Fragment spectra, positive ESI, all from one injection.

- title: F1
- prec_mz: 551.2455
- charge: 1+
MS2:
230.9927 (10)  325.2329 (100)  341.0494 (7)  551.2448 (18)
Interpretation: Fragments: 341.0494 C9H18NaO10S+, 325.2329 C17H34NaO4+, 230.9927 C6H8NaO6S+. Lipid SQMG 14:0 (C23H44O11S, [M+Na]+); chains and positions are not fixed. Estimated probability 0.92. RT 5.3 min.

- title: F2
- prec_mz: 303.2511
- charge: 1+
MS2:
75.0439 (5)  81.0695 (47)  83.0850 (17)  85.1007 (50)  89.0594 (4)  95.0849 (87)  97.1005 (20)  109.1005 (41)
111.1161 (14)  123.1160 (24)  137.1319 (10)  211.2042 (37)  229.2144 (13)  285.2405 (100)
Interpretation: Tentative: MG 14:0 (C17H34O4, [M+H]+). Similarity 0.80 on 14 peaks. RT 5.6 min.

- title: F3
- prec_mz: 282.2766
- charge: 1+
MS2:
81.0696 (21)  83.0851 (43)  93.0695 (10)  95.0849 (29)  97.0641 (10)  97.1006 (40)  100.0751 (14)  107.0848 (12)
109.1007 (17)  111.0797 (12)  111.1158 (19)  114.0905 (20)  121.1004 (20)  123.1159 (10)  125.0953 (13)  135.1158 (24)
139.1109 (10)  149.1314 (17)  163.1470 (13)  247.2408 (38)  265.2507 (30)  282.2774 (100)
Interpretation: [M+H]+ of FA 18:1 amide, C18H35NO; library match, given at the level the spectrum supports. Double-bond position and branching are not determined. RT 6.3 min.

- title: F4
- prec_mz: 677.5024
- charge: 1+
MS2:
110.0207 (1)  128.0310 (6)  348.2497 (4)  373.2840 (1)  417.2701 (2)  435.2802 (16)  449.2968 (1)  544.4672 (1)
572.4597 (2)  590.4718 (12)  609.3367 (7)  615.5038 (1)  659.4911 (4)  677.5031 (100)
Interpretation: Ion C37H70N2NaO7+, likely [M+Na]+ of C37H70N2O7; structure open. Estimated probability 0.95. RT 6.5 min.
Possible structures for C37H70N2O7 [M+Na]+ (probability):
- CC(C)CCCCCCCCCCCC(=O)OC(CCCCCCCCCCCC(C)C)CC(=O)NCC(=O)NC(CO)C(=O)O: 0.48
- NAGlySer 15:0/17:0, CCCCCCCCCCCCCCC(=O)OC(CCCCCCCC)CCCCCCCC(=O)NCC(=O)NC(CO)C(=O)O: 0.07
- CCCC(C)CCCCCCCCCC(CC(=O)NCC(=O)NC(CO)C(=O)O)OC(=O)CCCCCCCCCCCC(C)C: 0.05
- other: 0.40

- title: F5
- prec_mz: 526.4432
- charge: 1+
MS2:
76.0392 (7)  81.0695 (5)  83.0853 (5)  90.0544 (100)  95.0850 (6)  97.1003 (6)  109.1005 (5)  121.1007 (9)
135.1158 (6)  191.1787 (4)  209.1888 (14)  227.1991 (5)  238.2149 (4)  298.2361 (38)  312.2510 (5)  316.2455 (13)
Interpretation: Assigned ions: 316.2455 C17H34NO4+, 298.2361 C17H32NO3+, 209.1888 C14H25O+, 121.1007 C9H13+, 90.0544 C3H8NO2+, 76.0392 C2H6NO2+. The ion is C31H60NO5+. Estimated probability 1.00. RT 6.0 min.

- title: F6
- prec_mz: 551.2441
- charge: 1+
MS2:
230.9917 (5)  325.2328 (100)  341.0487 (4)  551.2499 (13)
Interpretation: Lipid SQMG 14:0 (C23H44O11S, [M+Na]+); chains and positions are not fixed. Estimated probability 0.92. RT 6.0 min.

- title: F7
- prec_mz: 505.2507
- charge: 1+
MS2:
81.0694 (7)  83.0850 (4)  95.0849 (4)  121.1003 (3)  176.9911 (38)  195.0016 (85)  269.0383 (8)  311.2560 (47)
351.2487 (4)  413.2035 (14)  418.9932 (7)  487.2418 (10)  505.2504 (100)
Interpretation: Lipid LPG 16:1 (C22H43O9P, [M+Na]+); chains and positions are not fixed. Estimated probability 0.98. RT 5.8 min.

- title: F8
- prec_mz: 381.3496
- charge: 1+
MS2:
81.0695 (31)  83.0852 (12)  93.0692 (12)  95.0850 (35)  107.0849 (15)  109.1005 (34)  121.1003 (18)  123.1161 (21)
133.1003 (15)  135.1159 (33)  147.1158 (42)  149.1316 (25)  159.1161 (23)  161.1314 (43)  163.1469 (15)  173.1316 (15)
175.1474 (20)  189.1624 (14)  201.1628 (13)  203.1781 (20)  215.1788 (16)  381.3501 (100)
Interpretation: Fragments: 161.1314 C12H17+, 147.1158 C11H15+, 95.0850 C7H11+. The ion is C28H45+. Estimated probability 0.98. RT 6.4 min.

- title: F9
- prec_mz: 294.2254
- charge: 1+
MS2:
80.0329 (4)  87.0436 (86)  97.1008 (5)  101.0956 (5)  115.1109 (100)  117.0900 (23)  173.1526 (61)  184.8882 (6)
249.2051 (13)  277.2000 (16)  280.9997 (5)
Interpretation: Ion C14H32NO5+, likely [M+NH4]+ of C14H28O5; structure open. Estimated probability 0.98. RT 5.7 min.
Possible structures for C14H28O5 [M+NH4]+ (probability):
- 2-[2-(2-butoxypropoxy)propoxy]propyl formate, CCCCOC(C)COC(C)COC(C)COC=O: 0.09
- CCCCOCC(C)OCC(C)OCC(C)OC=O (in silico): 0.07
- CCCCOCCCOCCCOCCCOC=O (in silico): 0.03
- 2-[2-(2-butan-2-yloxypropoxy)propoxy]propyl formate, CCC(C)OC(C)COC(C)COC(C)COC=O: 0.03
- other: 0.78

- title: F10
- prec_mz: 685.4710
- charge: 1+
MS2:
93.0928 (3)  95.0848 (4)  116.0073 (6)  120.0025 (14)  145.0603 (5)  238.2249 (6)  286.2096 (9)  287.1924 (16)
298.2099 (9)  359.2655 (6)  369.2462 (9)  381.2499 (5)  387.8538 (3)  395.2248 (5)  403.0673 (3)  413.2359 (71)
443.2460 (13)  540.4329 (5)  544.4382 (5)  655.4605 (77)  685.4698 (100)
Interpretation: Not annotated. RT 6.0 min.

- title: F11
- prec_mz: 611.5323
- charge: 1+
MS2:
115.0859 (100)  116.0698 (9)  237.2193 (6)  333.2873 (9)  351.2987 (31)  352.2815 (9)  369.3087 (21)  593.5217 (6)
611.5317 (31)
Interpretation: Ion C36H71N2O5+, likely [M+H]+ of C36H70N2O5; structure open. Class: Carboxylic acids and derivatives. Estimated probability 0.97. RT 5.8 min.
Possible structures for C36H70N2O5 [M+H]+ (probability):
- CCCCCCCCCCCCCC(CC(=O)NC(CCCN)C(=O)O)OC(=O)CCCCCCCCCCCC(C)C (in silico): 0.08
- CCCCCCCCCCCCCCC(=O)OC(CCCCCCCCCCCCC)CC(=O)NC(CCCN)C(=O)O (in silico): 0.03
- CC(C)CCCCCCCCCCCC(=O)OC(CCCCCCCCCCC(C)C)CC(=O)NC(CCCN)C(=O)O (in silico): 0.03
- other: 0.86

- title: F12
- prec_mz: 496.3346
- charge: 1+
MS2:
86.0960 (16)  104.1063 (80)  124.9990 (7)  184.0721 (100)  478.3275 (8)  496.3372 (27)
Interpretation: Fragment formulas: 184.0721 C5H15NO4P+, 104.1063 C5H14NO+. LPC 16:0, C24H50NO7P, [M+H]+; lysophosphatidylcholine by its class-specific fragments. RT 5.7 min.

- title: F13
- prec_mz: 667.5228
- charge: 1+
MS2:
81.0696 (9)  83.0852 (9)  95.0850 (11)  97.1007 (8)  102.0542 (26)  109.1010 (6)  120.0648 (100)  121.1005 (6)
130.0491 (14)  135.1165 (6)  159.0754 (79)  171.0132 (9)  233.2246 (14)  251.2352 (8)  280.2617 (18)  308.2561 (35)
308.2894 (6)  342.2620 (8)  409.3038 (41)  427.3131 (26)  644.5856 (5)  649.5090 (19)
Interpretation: Ion C38H71N2O7+, likely [M+H]+ of C38H70N2O7; structure open. Class: Carboxylic acids and derivatives. Estimated probability 0.98. RT 6.3 min.

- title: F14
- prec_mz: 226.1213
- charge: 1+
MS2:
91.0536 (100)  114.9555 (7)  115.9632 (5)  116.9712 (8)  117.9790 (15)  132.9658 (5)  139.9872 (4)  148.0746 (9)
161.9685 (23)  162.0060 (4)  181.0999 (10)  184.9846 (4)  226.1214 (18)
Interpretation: Fragment formulas: 181.0999 C14H13+, 148.0746 C9H10NO+, 91.0536 C7H7+. The ion is C15H16NO+. Estimated probability 0.93. RT 5.4 min.

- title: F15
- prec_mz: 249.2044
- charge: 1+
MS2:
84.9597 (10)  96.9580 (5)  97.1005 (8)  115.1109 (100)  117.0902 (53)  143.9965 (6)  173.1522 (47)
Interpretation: Ion C13H29O4+, likely [M+H]+ of C13H28O4; structure open. Estimated probability 0.99. RT 5.0 min.
Possible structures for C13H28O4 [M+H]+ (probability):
- Tri(propylene glycol) butyl ether, CCCCOCC(C)OCC(C)OCC(C)O: 0.30
- 2-[2-(2-butoxypropoxy)propoxy]propan-1-ol, CCCCOC(C)COC(C)COC(C)CO: 0.08
- 1-[1-(2-butoxypropoxy)propan-2-yloxy]propan-2-ol, CCCCOC(C)COCC(C)OCC(C)O: 0.04
- other: 0.58

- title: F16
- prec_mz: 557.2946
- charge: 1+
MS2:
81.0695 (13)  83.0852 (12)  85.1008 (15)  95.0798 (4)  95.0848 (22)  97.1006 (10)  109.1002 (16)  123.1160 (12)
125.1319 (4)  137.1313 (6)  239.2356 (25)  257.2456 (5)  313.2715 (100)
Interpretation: Ion C25H49O11S+, likely [M+H]+ of C25H48O11S; structure open. Class: Glycerolipids. Estimated probability 0.94. RT 5.4 min.

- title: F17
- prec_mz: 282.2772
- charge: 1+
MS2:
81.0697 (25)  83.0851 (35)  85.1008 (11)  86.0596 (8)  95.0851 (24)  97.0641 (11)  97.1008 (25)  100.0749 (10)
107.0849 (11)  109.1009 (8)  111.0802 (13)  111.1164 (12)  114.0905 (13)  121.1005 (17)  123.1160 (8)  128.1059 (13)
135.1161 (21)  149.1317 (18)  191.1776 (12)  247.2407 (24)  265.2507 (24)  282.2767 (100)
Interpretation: Assigned ions: 97.1008 C7H13+, 83.0851 C6H11+, 81.0697 C6H9+. [M+H]+ of C18H35NO. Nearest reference: FA 18:1 amide; the fit is partial. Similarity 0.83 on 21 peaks. RT 5.8 min.

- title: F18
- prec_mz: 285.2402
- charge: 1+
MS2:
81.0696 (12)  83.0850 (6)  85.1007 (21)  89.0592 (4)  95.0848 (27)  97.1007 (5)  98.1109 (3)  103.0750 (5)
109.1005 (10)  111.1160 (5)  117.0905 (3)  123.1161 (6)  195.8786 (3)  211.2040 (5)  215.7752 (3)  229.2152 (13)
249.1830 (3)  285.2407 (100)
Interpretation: The ion is C17H33O3+. Estimated probability 1.00. RT 5.5 min.

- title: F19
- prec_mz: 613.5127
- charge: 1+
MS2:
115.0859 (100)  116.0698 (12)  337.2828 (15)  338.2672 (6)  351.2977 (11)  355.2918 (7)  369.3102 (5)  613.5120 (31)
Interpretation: Ion C35H69N2O6+, likely [M+H]+ of C35H68N2O6; structure open. Class: Carboxylic acids and derivatives. Estimated probability 0.98. RT 5.9 min.
Possible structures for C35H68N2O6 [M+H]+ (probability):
- CC(C)CCCCCCCCCC(O)CC(=O)OC(CCCCCCCCCC(C)C)CC(=O)NC(CCCN)C(=O)O (in silico): 0.14
- other: 0.86

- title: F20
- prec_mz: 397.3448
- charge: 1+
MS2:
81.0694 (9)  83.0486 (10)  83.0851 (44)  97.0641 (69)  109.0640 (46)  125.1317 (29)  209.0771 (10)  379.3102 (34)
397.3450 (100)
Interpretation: Ion C28H45O+, likely [M+H]+ of C28H44O; structure open. Estimated probability 0.96. RT 6.5 min.
Possible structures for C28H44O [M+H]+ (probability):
- CC(C)C(C)C=CC(C)C1CCC2C3CCC4=CC(=O)CCC4(C)C3CCC12C: 0.45
- CCC(C=CCC1CCC2C3CCC4=CC(=O)CCC4(C)C3CCC12C)C(C)C: 0.07
- CC(C)=CCCC(C)(C)C1CCC2C3CCC4=CC(=O)CCC4(C)C3CCC21C: 0.04
- other: 0.44

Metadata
Instrument: Q Exactive
Study design: Non-targeted LC-MS/MS of seawater dissolved organic matter and sea spray aerosol from a mesocosm experiment with induced phytoplankton blooms. Samples come from three blooms and replicate mesocosm tanks (MART A, B, C), with filter, PPL and methanol blanks.
Run type: blank
Study: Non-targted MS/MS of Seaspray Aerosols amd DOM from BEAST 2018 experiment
